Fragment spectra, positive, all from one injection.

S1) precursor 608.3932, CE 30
Large: 184.073 [C5H15NO4P+]
Small: 86.096, 185.076, 608.388 [precursor], 104.107
What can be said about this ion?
Ion formula C30H59NO9P+; adduct and structure open. Class: Glycerophospholipids. Estimated probability 0.96. Eluted at 192 s.

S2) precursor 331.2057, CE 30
Large: 331.206 [precursor]
Medium: 119.085 [C9H11+], 313.194 [C24H25+]
Small: 145.101 [C11H13+], 197.133 [C15H17+], 225.127 [C16H17O+], 298.172, 173.096 [C12H13O+], 271.148 [C21H19+]
Identity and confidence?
Ion formula C24H27O+; adduct and structure open. Class: Benzene and substituted derivatives. Estimated probability 0.98. Eluted at 243 s.

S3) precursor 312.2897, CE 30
Large: 62.060 [C2H8NO+]
Medium: 295.263 [C19H35O2+], 94.933, 160.079, 285.821
Best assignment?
NAE 17:1, C19H37NO2, [M+H]+; N-acylethanolamine by its class-specific fragments. Eluted at 227 s.

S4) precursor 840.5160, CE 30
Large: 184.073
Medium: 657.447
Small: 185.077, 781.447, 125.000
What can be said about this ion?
Ion formula C46H76NNaO9P+; adduct and structure open. Class: Glycerophospholipids. This ion alone may not settle the call. Estimated probability 0.91. Eluted at 293 s.

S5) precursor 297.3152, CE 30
Large: 97.101 [C7H13+], 111.117 [C8H15+], 83.086 [C6H11+], 69.070 [C5H9+], 125.133 [C9H17+], 279.233, 146.901
What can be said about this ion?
C20H41O+; most likely C20H40O as [M+H]+. No structure assigned. Estimated probability 0.97. Eluted at 296 s.
Ranked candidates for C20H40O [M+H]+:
- 0.29 phytol, CC(=CCO)CCCC(C)CCCC(C)CCCC(C)C
- 0.12 17-methylnonadecan-2-one, CCC(C)CCCCCCCCCCCCCCC(C)=O
- 0.10 10-methylnonadecan-2-one, CCCCCCCCCC(C)CCCCCCCC(C)=O
- 0.07 13-methylnonadecan-2-one, CCCCCCC(C)CCCCCCCCCCC(C)=O
- 0.07 2-eicosanone, CCCCCCCCCCCCCCCCCCC(C)=O
- 0.35 other

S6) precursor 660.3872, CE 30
Large: 184.073 [C5H15NO4P+]
Small: 86.096
What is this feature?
Ion formula C33H59NO10P+; adduct and structure open. Estimated probability 0.97. Eluted at 178 s.

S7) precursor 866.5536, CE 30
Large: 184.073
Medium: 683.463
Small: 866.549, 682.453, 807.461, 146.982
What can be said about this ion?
No confident match or formula. Eluted at 278 s.

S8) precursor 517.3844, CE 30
Large: 59.060 [C2H7N2+]
Medium: 476.315, 202.108, 123.117 [C9H15+], 102.091 [C5H12NO+], 285.183
Small: 184.133 [C10H18NO2+], 119.085 [C9H11+], 426.274, 325.724, 169.141, 284.183, 250.063
Identity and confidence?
Ion formula C27H53N2O7+; adduct and structure open. This ion alone may not settle the call. Estimated probability 0.91. Eluted at 225 s.

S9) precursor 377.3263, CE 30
Large: 89.060, 57.070 [C4H9+], 71.086 [C5H11+], 133.086, 85.101 [C6H13+], 195.121
Medium: 123.081 [C8H11O+], 113.060 [C6H9O2+], 129.900, 57.033 [C3H5O+], 101.862, 59.061, 97.065 [C6H9O+], 85.873
Which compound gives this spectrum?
C21H45O5+; most likely C21H44O5 as [M+H]+. No structure assigned. Estimated probability 0.91. Eluted at 197 s.
Ranked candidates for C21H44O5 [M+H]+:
- 0.46 2-[2-[2-(2-tridecoxyethoxy)ethoxy]ethoxy]ethanol, CCCCCCCCCCCCCOCCOCCOCCOCCO
- 0.54 other

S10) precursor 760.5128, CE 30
Large: 184.073 [C5H15NO4P+]
Small: 185.076, 86.096, 104.107
What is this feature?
Lipid PS 34:2 (C40H74NO10P, [M+H]+); chains and positions are not fixed. Estimated probability 0.94. Eluted at 263 s.

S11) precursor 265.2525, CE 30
Large: 265.252 [precursor], 95.086 [C7H11+], 247.243, 149.132 [C11H17+], 109.101 [C8H13+], 83.086 [C6H11+], 81.070 [C6H9+]
Best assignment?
Ion formula C18H33O+; adduct and structure open. Estimated probability 1.00. Eluted at 210 s.

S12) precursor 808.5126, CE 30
Large: 184.073 [C5H15NO4P+]
Small: 102.091 [C5H12NO+], 123.116, 185.077, 202.107, 86.096, 125.000, 625.439, 285.183
Best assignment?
Lipid PS 38:6 (C44H74NO10P, [M+H]+); chains and positions are not fixed. Estimated probability 0.93. Eluted at 250 s.

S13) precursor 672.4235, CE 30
Large: 184.073 [C5H15NO4P+]
Small: 672.419 [precursor], 86.096
What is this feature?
Ion formula C35H63NO9P+; adduct and structure open. Estimated probability 0.96. Eluted at 216 s.

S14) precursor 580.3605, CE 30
Large: 439.341 [C26H47O5+], 184.073 [C5H15NO4P+]
Medium: 99.044 [C5H7O2+], 123.117 [C9H15+], 88.112 [C5H14N+], 395.319 [C27H41NO+•]
Small: 85.871, 339.673, 187.016 [C7H8O4P+], 132.890
Annotation?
Ion formula C28H55NO9P+; adduct and structure open. Class: Glycerophospholipids. Estimated probability 0.96. Eluted at 249 s.

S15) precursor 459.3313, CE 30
Large: 381.300 [C23H41O4+]
Medium: 117.054 [C5H9O3+], 339.289 [C21H39O3+], 265.254, 95.085 [C7H11+]
Small: 123.117 [C9H15+], 109.100 [C8H13+], 83.085 [C6H11+], 59.060, 57.976, 81.070 [C6H9+], 121.102 [C9H13+], 324.842, 378.924
What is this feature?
C25H47O7+; most likely C25H46O7 as [M+H]+. No structure assigned. Estimated probability 0.97. Eluted at 222 s.
Ranked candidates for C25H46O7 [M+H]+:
- 0.09 CCCCCCCCCCCCCCCC(CC(=O)OC(CO)COC(C)=O)OC(C)=O
- 0.91 other

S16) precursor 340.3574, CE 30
Large: 340.357 [precursor], 298.310 [C19H40NO+]
Medium: 284.296
Small: 62.060 [C2H8NO+], 95.086 [C7H11+], 102.127 [C6H16N+]
Which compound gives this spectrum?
Ion formula C22H46NO+; adduct and structure open. Estimated probability 0.99. Eluted at 275 s.
Ranked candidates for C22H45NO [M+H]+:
- 0.08 N,N-di(propan-2-yl)hexadecanamide, CCCCCCCCCCCCCCCC(=O)N(C(C)C)C(C)C
- 0.07 N-hexylhexadecanamide, CCCCCCCCCCCCCCCC(=O)NCCCCCC
- 0.85 other

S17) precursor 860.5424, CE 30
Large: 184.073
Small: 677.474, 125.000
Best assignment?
Ion formula C46H80NNaO10P+; adduct and structure open. This ion alone may not settle the call. Estimated probability 0.92. Eluted at 313 s.

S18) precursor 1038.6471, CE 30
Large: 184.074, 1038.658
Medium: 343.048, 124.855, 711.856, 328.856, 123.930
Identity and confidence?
Unassigned. Eluted at 236 s.

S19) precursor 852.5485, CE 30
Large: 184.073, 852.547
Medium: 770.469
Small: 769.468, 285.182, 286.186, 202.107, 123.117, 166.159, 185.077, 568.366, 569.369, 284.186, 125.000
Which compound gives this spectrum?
Unassigned. Eluted at 209 s.

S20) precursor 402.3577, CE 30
Large: 283.263 [C18H35O2+]
Medium: 402.357 [precursor]
Small: 88.112, 284.268, 102.128
What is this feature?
Ion formula C23H48NO4+; adduct and structure open. Estimated probability 0.90. Eluted at 181 s.

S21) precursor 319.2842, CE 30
Large: 85.101 [C6H13+], 57.070 [C4H9+], 71.086 [C5H11+]
Medium: 99.044 [C5H7O2+], 206.920, 217.211, 60.073
Which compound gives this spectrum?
Ion formula C18H39O4+; adduct and structure open. Estimated probability 0.96. Eluted at 186 s.
Ranked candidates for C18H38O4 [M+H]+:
- 0.16 Triethylene Glycol Monododecyl Ether, CCCCCCCCCCCCOCCOCCOCCO
- 0.84 other

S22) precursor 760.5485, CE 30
Large: 184.073 [C5H15NO4P+]
Small: 185.078, 86.096, 133.086
Best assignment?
C41H79NO9P+; most likely C41H78NO9P as [M+H]+. No structure assigned. Estimated probability 0.99. Eluted at 312 s.

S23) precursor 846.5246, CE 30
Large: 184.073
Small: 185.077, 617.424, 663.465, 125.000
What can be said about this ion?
Ion formula C45H78NNaO10P+; adduct and structure open. This ion alone may not settle the call. Estimated probability 0.90. Eluted at 312 s.

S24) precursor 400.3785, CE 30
Large: 88.112 [C5H14N+], 59.060, 102.128 [C6H16N+], 173.117 [C9H17O3+]
Which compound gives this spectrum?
Ion formula C24H50NO3+; adduct and structure open. Estimated probability 0.92. Eluted at 298 s.

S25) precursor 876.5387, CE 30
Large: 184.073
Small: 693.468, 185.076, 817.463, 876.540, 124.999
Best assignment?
Not annotated. Eluted at 242 s.

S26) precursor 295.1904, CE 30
Large: 109.101 [C8H13+], 123.080 [C8H11O+]
Best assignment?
Ion formula C17H27O4+; adduct and structure open. Estimated probability 0.98. Eluted at 277 s.

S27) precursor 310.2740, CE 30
Large: 310.274 [precursor]
Medium: 123.080 [C8H11O+], 83.085 [C6H11+], 258.728
Which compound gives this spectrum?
Ion formula C19H36NO2+; adduct and structure open. Estimated probability 1.00. Eluted at 210 s.

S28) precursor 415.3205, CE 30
Large: 119.085 [C9H11+]
Medium: 415.318 [precursor], 397.313, 59.060, 303.232 [C20H31O2+], 121.066
Annotation?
Ion formula C27H43O3+; adduct and structure open. Estimated probability 0.99. Eluted at 233 s.
Ranked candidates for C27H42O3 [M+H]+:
- 0.06 delta7-Dafachronic acid, CC(CCCC(C)C1CCC2C3=CCC4CC(=O)CCC4(C)C3CCC21C)C(=O)O
- 0.05 CC(C)CCCC1C(=O)OCC23CC=C4C(CCC5CC(O)CCC45C)C2CCC13
- 0.89 other

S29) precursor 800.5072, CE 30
Large: 184.073 [C5H15NO4P+]
Small: 86.096 [C5H12N+], 185.077
Best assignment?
Ion formula C42H75NO11P+; adduct and structure open. Estimated probability 0.94. Eluted at 233 s.

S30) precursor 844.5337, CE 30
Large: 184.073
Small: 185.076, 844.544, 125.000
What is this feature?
Unknown. Eluted at 242 s.

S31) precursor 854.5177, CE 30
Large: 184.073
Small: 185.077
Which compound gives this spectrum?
No confident match or formula. Eluted at 218 s.

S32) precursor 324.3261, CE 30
Large: 324.327 [precursor]
Medium: 282.278 [C18H36NO+], 95.086 [C7H11+], 192.010
What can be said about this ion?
Ion formula C21H42NO+; adduct and structure open. Estimated probability 0.97. Eluted at 195 s.
Ranked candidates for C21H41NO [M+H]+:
- 0.07 CCC(C)C1CCN(CCCC2CCC(OC(C)C)CC2)CC1
- 0.05 CC(C)OC1CCC(CCCCN2CCCC(C(C)C)C2)CC1
- 0.88 other

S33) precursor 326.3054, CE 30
Large: 88.075 [C4H10NO+], 326.306 [precursor]
Medium: 88.112 [C5H14N+], 129.151, 223.882
Best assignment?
Ion formula C20H40NO2+; adduct and structure open. Estimated probability 0.99. Eluted at 276 s.

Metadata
Sample origin: Caenorhabditis elegans
Instrument: Thermo Orbitrap ID-X Tribrid
Genotype: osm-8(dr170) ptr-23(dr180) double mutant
Time: day 1 adult
Material: whole worms (day 1 adults)
Medium: NGM plates with OP50, 51 mM NaCl
Method: positive mode lipidomics, C18
Sample: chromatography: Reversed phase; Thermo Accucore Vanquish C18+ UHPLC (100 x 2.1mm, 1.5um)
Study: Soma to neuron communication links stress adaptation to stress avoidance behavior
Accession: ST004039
